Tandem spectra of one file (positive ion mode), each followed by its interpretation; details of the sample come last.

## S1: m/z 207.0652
big peaks (above 50% of base peak)	207.065 [C11H11O4+ (precursor)]
mid-size peaks (10-50%)	179.070 [C10H11O3+] / 177.054 [C10H9O3+] / 164.047 [C9H8O3+•] / 151.075 [C9H11O2+] / 149.060 [C9H9O2+] / 147.044 [C9H7O2+] / 121.065 [C8H9O+] / 119.049 [C8H7O+] / 91.055 [C7H7+]
Annotation: Composition C11H11O4+; not identified further. Observed at 4.0 min.

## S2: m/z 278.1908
big peaks (above 50% of base peak)	278.190 [C20H24N+ (precursor)]
mid-size peaks (10-50%)	233.132 [C18H17+] / 149.023 / 117.070 [C9H9+] / 109.065 / 105.070 [C8H9+] / 95.086 [C7H11+] / 93.070 [C7H9+] / 91.055 [C7H7+] / 81.071 [C6H9+]
Annotation: Composition C20H24N+; not identified further. Observed at 4.0 min.

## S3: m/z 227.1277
big peaks (above 50% of base peak)	227.127 [C12H19O4+ (precursor)] / 125.096 / 109.101 [C8H13+] / 95.086 [C7H11+]
mid-size peaks (10-50%)	189.112 [C9H17O4+] / 175.148 / 107.086 [C8H11+] / 97.102 [C7H13+] / 83.086 [C6H11+] / 81.070 [C6H9+]
Annotation: Composition C12H19O4+; not identified further. May be an in-source fragment. Observed at 4.1 min.

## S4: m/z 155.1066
big peaks (above 50% of base peak)	109.101 [C8H13+]
mid-size peaks (10-50%)	137.096 [C9H13O+] / 110.105 / 95.086 [C7H11+] / 95.050 [C6H7O+] / 81.070 [C6H9+] / 81.034 [C5H5O+]
small peaks (below 10%)	155.107 [C9H15O2+ (precursor)] / 99.044 [C5H7O2+] / 93.070 [C7H9+]
Annotation: Composition C9H15O2+; not identified further. Observed at 4.1 min.

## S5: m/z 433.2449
big peaks (above 50% of base peak)	227.127 [C12H19O4+] / 189.112 [C9H17O4+] / 125.096
mid-size peaks (10-50%)	416.236 / 415.233 [C21H35O8+] / 397.222 [C21H33O7+] / 245.138 [C12H21O5+] / 228.131 / 107.087 / 97.102 [C7H13+]
Annotation: Tentative composition C21H37O9+. Observed at 4.1 min.

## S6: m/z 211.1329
big peaks (above 50% of base peak)	211.133 [C12H19O3+ (precursor)] / 193.122 [C12H17O2+] / 153.091 [C9H13O2+] / 149.060 [C9H9O2+] / 105.034 [C7H5O+] / 99.044 [C5H7O2+] / 95.050 [C6H7O+] / 83.086 [C6H11+] / 81.034 [C5H5O+]
mid-size peaks (10-50%)	133.101 [C10H13+]
Annotation: Composition C12H19O3+; not identified further. Observed at 4.1 min.

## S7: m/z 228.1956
big peaks (above 50% of base peak)	175.148 [C13H19+] / 109.101 [C8H13+] / 95.086 [C7H11+]
mid-size peaks (10-50%)	212.065 / 193.159 [C13H21O+] / 133.101 [C10H13+] / 119.086 [C9H11+] / 97.102 [C7H13+] / 83.086 [C6H11+] / 81.070 [C6H9+]
Annotation: Composition C13H26NO2+; not identified further. Likely class: Fatty Acyls. Observed at 4.1 min.

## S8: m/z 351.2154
big peaks (above 50% of base peak)	351.214 [C20H31O5+ (precursor)]
small peaks (below 10%)	333.210 / 123.080 / 109.101 [C8H13+] / 109.065 [C7H9O+] / 107.086 [C8H11+] / 99.046 / 95.086 [C7H11+] / 93.070 [C7H9+] / 81.070 [C6H9+]
Annotation: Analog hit: FA 18:3;O2 | [M+H-H2O]+ | delta +58.0055 | +C2H2O2. (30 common, 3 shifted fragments) Ion formula C20H31O5+. The scaffold is a hypothesis. Observed at 4.1 min.

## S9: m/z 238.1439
big peaks (above 50% of base peak)	238.144 [C13H20NO3+ (precursor)] / 178.123 [C11H16NO+]
mid-size peaks (10-50%)	179.126 / 163.075 [C10H11O2+] / 105.034 [C7H5O+]
small peaks (below 10%)	137.096 [C9H13O+] / 109.101 [C8H13+] / 109.065 [C7H9O+] / 95.086 [C7H11+] / 81.070 [C6H9+]
Annotation: Composition C13H20NO3+; not identified further. Observed at 4.2 min.

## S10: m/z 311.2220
big peaks (above 50% of base peak)	293.210 [C18H29O3+] / 275.200 [C18H27O2+] / 155.107 [C9H15O2+] / 109.101 [C8H13+] / 99.081 [C6H11O+] / 95.086 [C7H11+] / 81.070 [C6H9+]
mid-size peaks (10-50%)	151.112 [C10H15O+] / 139.112 [C9H15O+] / 93.070 [C7H9+]
Annotation: Tentative composition C18H31O4+. Observed at 4.2 min.

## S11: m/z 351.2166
big peaks (above 50% of base peak)	351.214 [C20H31O5+ (precursor)]
mid-size peaks (10-50%)	149.098 / 145.101 [C11H13+] / 123.081 / 109.102 [C8H13+] / 107.086 [C8H11+] / 99.045 / 95.086 [C7H11+] / 93.070 [C7H9+] / 81.071 [C6H9+]
Annotation: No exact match. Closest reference: FA 18:3;O2 ([M+H-H2O]+ 293.2111), shifted by +58.0055 (+C2H2O2). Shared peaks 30, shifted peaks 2. Ion formula C20H31O5+. The scaffold is a hypothesis. Observed at 4.2 min.

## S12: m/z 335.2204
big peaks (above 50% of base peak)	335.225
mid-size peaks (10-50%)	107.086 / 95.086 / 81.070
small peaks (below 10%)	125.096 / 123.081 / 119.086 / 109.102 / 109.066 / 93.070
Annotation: Unassigned. Observed at 4.3 min.

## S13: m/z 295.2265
big peaks (above 50% of base peak)	211.075 / 177.164 [C13H21+] / 121.101 / 107.086 [C8H11+] / 95.086 [C7H11+]
mid-size peaks (10-50%)	277.221 / 135.117 [C10H15+] / 109.101 [C8H13+] / 93.070 [C7H9+] / 81.070 [C6H9+]
Annotation: Likely formula C18H30O3 ([M+H]+, ion C18H31O3+). Observed at 4.3 min.

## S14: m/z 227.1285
big peaks (above 50% of base peak)	227.128 [C12H19O4+ (precursor)] / 125.096 / 109.102 [C8H13+] / 97.102 [C7H13+]
mid-size peaks (10-50%)	209.157 / 163.150 / 107.086 [C8H11+] / 95.086 [C7H11+] / 83.086 [C6H11+] / 81.070 [C6H9+]
Annotation: Composition C12H19O4+; not identified further. Observed at 4.4 min.

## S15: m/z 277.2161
big peaks (above 50% of base peak)	277.220 [C18H29O2+ (precursor)] / 131.049 [C9H7O+] / 125.096 / 121.101 / 107.086 [C8H11+] / 105.070 [C8H9+] / 95.086 [C7H11+] / 93.070 [C7H9+] / 91.055 [C7H7+] / 81.071 [C6H9+]
Annotation: Composition C18H29O2+; not identified further. Observed at 4.4 min.

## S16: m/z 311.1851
big peaks (above 50% of base peak)	253.216 / 195.138 [C12H19O2+] / 125.096 / 109.101 [C8H13+] / 107.086 [C8H11+] / 99.045 [C5H7O2+] / 97.065 [C6H9O+] / 95.086 [C7H11+] / 93.070 [C7H9+] / 81.070 [C6H9+]
Annotation: Composition C17H27O5+; not identified further. Observed at 4.4 min.

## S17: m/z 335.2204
big peaks (above 50% of base peak)	335.225 [C20H31O4+ (precursor)] / 107.086 [C8H11+]
mid-size peaks (10-50%)	167.107 [C10H15O2+] / 149.096 [C10H13O+] / 125.096 / 123.082 / 121.102 / 95.086 [C7H11+] / 93.070 [C7H9+] / 81.070 [C6H9+]
Annotation: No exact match. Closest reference: FA 18:3;O2 ([M+H-H2O]+ 293.2111), shifted by +42.0106 (+C2H2O). 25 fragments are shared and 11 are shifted. Ion formula C20H31O4+. Treat the relationship as a lead only. Observed at 4.4 min.

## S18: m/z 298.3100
big peaks (above 50% of base peak)	298.310 [C19H40NO+ (precursor)]
small peaks (below 10%)	240.232 [C15H30NO+] / 123.117 [C9H15+] / 111.081 [C7H11O+] / 109.103 / 97.102 [C7H13+] / 95.086 [C7H11+] / 93.071 / 83.086 [C6H11+] / 81.070 [C6H9+]
Annotation: Tentative composition C19H40NO+. Observed at 4.6 min.

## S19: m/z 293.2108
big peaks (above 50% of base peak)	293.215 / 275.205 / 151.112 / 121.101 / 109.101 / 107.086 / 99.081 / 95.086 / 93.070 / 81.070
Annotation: No annotation. Observed at 4.7 min.

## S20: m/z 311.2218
big peaks (above 50% of base peak)	293.216 / 253.216 [C16H29O2+] / 155.107 [C9H15O2+] / 127.112 [C8H15O+] / 109.101 [C8H13+] / 99.044 [C5H7O2+] / 95.086 [C7H11+] / 93.071 / 81.070 [C6H9+]
mid-size peaks (10-50%)	275.201 [C18H27O2+]
Annotation: Composition C18H31O4+; not identified further. Observed at 4.7 min.

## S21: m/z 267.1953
big peaks (above 50% of base peak)	267.196 [C16H27O3+ (precursor)] / 249.185 [C16H25O2+] / 95.086 [C7H11+] / 81.070 [C6H9+]
mid-size peaks (10-50%)	225.185 / 151.112 [C10H15O+] / 121.101 / 109.101 [C8H13+] / 107.086 [C8H11+] / 93.070 [C7H9+]
Annotation: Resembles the [M+H]+ spectrum of 6-Oxocativic acid (CC1=CC(=O)C2C(C)(C)CCCC2(C)C1CCC(C)CC(=O)O, m/z 321.2424); the precursor differs by -C4H6. 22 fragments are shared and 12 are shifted. Likely C16H26O3, observed as [M+H]+. The link is tentative. Observed at 4.7 min.

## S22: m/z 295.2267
big peaks (above 50% of base peak)	133.065 [C9H9O+]
mid-size peaks (10-50%)	277.220 / 151.112 [C10H15O+] / 121.101 / 109.101 [C8H13+] / 107.086 [C8H11+] / 99.081 [C6H11O+] / 95.086 [C7H11+] / 93.070 [C7H9+] / 81.070 [C6H9+]
Annotation: Composition C18H31O3+; not identified further. Observed at 4.8 min.

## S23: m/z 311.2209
big peaks (above 50% of base peak)	109.102 [C8H13+] / 99.044 [C5H7O2+] / 95.086 [C7H11+] / 81.070 [C6H9+]
mid-size peaks (10-50%)	293.215 / 277.220 / 125.096 / 121.101 / 107.086 [C8H11+] / 93.070 [C7H9+]
Annotation: Composition C18H31O4+; not identified further. Observed at 4.8 min.
Structure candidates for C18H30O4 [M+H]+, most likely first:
Sterebin A, CC(=O)C=CC1C(C)(O)C(O)C(O)C2C(C)(C)CCCC21C, p=10%
something else, p=90%

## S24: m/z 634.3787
big peaks (above 50% of base peak)	227.127 [C12H19O4+] / 189.112 [C9H17O4+] / 125.096 / 97.102 [C7H13+]
mid-size peaks (10-50%)	599.341 [C31H51O11+] / 581.330 [C31H49O10+] / 429.248 [C22H37O8+] / 415.232 [C21H35O8+] / 411.238 [C22H35O7+] / 107.087
Annotation: Likely formula C31H52O12 ([M+NH4]+, ion C31H56NO12+). Observed at 4.8 min.

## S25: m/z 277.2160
big peaks (above 50% of base peak)	121.101 / 107.086 [C8H11+] / 95.086 [C7H11+] / 93.070 [C7H9+] / 81.070 [C6H9+]
mid-size peaks (10-50%)	149.023 / 133.101 [C10H13+] / 109.101 [C8H13+] / 105.070 [C8H9+] / 91.055 [C7H7+]
Annotation: Tentative: FA 18:4 (C18H28O2, [M+H]+). Double-bond position and branching are not determined. Possibly an in-source product of S23. Observed at 4.9 min.

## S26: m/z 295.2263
big peaks (above 50% of base peak)	295.226 [C18H31O3+ (precursor)] / 279.231 / 277.216 [C18H29O2+] / 121.101 / 109.101 [C8H13+] / 107.086 [C8H11+] / 95.086 [C7H11+] / 93.070 [C7H9+] / 81.070 [C6H9+]
mid-size peaks (10-50%)	97.102 [C7H13+]
Annotation: Likely formula C18H30O3 ([M+H]+, ion C18H31O3+). Observed at 4.9 min.

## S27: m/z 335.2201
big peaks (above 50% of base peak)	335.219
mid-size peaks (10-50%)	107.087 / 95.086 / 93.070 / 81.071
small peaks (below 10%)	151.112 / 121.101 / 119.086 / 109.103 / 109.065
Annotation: No annotation. Observed at 4.9 min.

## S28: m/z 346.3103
big peaks (above 50% of base peak)	346.310 [C23H40NO+ (precursor)]
mid-size peaks (10-50%)	341.130 / 254.248 [C16H32NO+] / 190.953 / 172.943 / 91.055 [C7H7+]
small peaks (below 10%)	255.251 / 109.102 [C8H13+] / 95.086 [C7H11+] / 81.070 [C6H9+]
Annotation: Composition C23H40NO+; not identified further. Observed at 4.9 min.

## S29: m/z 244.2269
big peaks (above 50% of base peak)	244.227 [C14H30NO2+ (precursor)] / 227.200 [C14H27O2+]
mid-size peaks (10-50%)	228.204 / 226.216 [C14H28NO+] / 183.174 [C12H23O+] / 109.102 [C8H13+] / 95.086 [C7H11+] / 85.102 [C6H13+] / 83.086 [C6H11+]
small peaks (below 10%)	81.070 [C6H9+]
Annotation: Composition C14H30NO2+; not identified further. Observed at 5.0 min.

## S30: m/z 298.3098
big peaks (above 50% of base peak)	298.310 [C19H40NO+ (precursor)]
mid-size peaks (10-50%)	268.263 [C17H34NO+]
small peaks (below 10%)	282.279 [C18H36NO+] / 281.211 / 269.266 / 239.237 [C16H31O+] / 109.101 [C8H13+] / 95.086 [C7H11+] / 85.102 [C6H13+] / 81.070 [C6H9+]
Annotation: Composition C19H40NO+; not identified further. Observed at 5.0 min.
Structure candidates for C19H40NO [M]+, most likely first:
trimethyl(5-oxohexadecyl)azanium, CCCCCCCCCCCC(=O)CCCC[N+](C)(C)C, p=16%
something else, p=84%

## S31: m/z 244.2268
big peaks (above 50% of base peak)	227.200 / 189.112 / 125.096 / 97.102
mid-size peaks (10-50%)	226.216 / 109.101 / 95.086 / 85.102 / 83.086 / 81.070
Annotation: Not annotated. Observed at 5.0 min.

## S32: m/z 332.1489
big peaks (above 50% of base peak)	149.060 [C9H9O2+ from *CCOC(=O)c1ccccc1]
mid-size peaks (10-50%)	150.063 / 105.034 [C7H5O+ benzoyl]
Annotation: Best structure, with high confidence: Diethylene glycol dibenzoate, O=C(OCCOCCOC(=O)c1ccccc1)c1ccccc1 (C18H18O5, [M+NH4]+). Likely class: Benzene and substituted derivatives. Observed at 5.1 min.
Structure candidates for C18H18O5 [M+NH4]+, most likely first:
Diethylene glycol dibenzoate, O=C(OCCOCCOC(=O)c1ccccc1)c1ccccc1, p=97%
something else, p=3%

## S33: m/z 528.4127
big peaks (above 50% of base peak)	133.086 [C6H13O3+] / 89.060 [C4H9O2+]
mid-size peaks (10-50%)	511.385 [C26H55O9+] / 177.112 [C8H17O4+] / 125.096 / 107.087 / 85.102 [C6H13+] / 83.086 [C6H11+] / 81.070 [C6H9+]
small peaks (below 10%)	95.086 [C7H11+]
Annotation: Likely formula C26H54O9 ([M+NH4]+, ion C26H58NO9+). Likely class: Organooxygen compounds. Observed at 5.1 min.
Structure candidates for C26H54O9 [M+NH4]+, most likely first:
CCCCCCCCCCOCCOCCOCCOCCOCCOCCOCCOCCO, p=46%
CC(C)CCCCCCCOCCOCCOCCOCCOCCOCCOCCOCCO, p=5%
something else, p=49%

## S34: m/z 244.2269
big peaks (above 50% of base peak)	244.227 [C14H30NO2+ (precursor)] / 227.200 [C14H27O2+] / 125.096 / 97.102 [C7H13+] / 95.086 [C7H11+]
mid-size peaks (10-50%)	226.220 / 109.101 [C8H13+] / 107.086 [C8H11+] / 83.086 [C6H11+] / 81.070 [C6H9+]
Annotation: Composition C14H30NO2+; not identified further. Observed at 5.1 min.

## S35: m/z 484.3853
big peaks (above 50% of base peak)	133.086 [C6H13O3+] / 89.060 [C4H9O2+]
mid-size peaks (10-50%)	467.363 / 327.201 [C14H31O8+] / 177.112 [C8H17O4+] / 109.102 [C8H13+] / 95.086 [C7H11+] / 85.102 [C6H13+] / 83.086 [C6H11+] / 81.070 [C6H9+]
Annotation: Likely formula C24H50O8 ([M+NH4]+, ion C24H54NO8+). Likely class: Organooxygen compounds. Observed at 5.1 min.
Structure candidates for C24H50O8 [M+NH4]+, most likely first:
CCCCCCCCCCOCCOCCOCCOCCOCCOCCOCCO, p=50%
something else, p=50%

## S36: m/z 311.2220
big peaks (above 50% of base peak)	293.211 [C18H29O3+]
mid-size peaks (10-50%)	294.214 / 95.086 [C7H11+] / 81.070 [C6H9+]
small peaks (below 10%)	275.200 [C18H27O2+] / 125.096 / 109.101 [C8H13+] / 99.081 [C6H11O+] / 97.102 [C7H13+] / 93.070 [C7H9+]
Annotation: Composition C18H31O4+; not identified further. Observed at 5.1 min.

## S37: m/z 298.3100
big peaks (above 50% of base peak)	258.279 [C16H36NO+] / 239.237 [C16H31O+]
mid-size peaks (10-50%)	298.310 [C19H40NO+ (precursor)] / 240.240 / 95.086 [C7H11+] / 81.070 [C6H9+]
small peaks (below 10%)	259.282 / 109.101 [C8H13+] / 97.102 [C7H13+] / 83.086 [C6H11+]
Annotation: Composition C19H40NO+; not identified further. Observed at 5.2 min.

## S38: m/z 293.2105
big peaks (above 50% of base peak)	293.211 [C18H29O3+ (precursor)]
mid-size peaks (10-50%)	151.112 [C10H15O+]
small peaks (below 10%)	277.215 / 275.204 / 109.102 [C8H13+] / 107.086 [C8H11+] / 95.086 [C7H11+] / 95.050 [C6H7O+] / 93.070 [C7H9+] / 81.070 [C6H9+]
Annotation: Composition C18H29O3+; not identified further. Likely class: Fatty Acyls. Observed at 5.2 min.

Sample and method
Study organism: Bike
Acquired on: Q Exactive
Preparation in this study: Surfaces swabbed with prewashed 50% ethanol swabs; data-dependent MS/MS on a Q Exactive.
Study design: The design has no defined comparison groups, and sample sites are only known from plate positions.
Extract: 50% ethanol swab
Material: swab of bike, helmet or lock surface
Setting: bike and helmet surfaces
Data set: Wide MS Course Human Habitat Group 1
Accession: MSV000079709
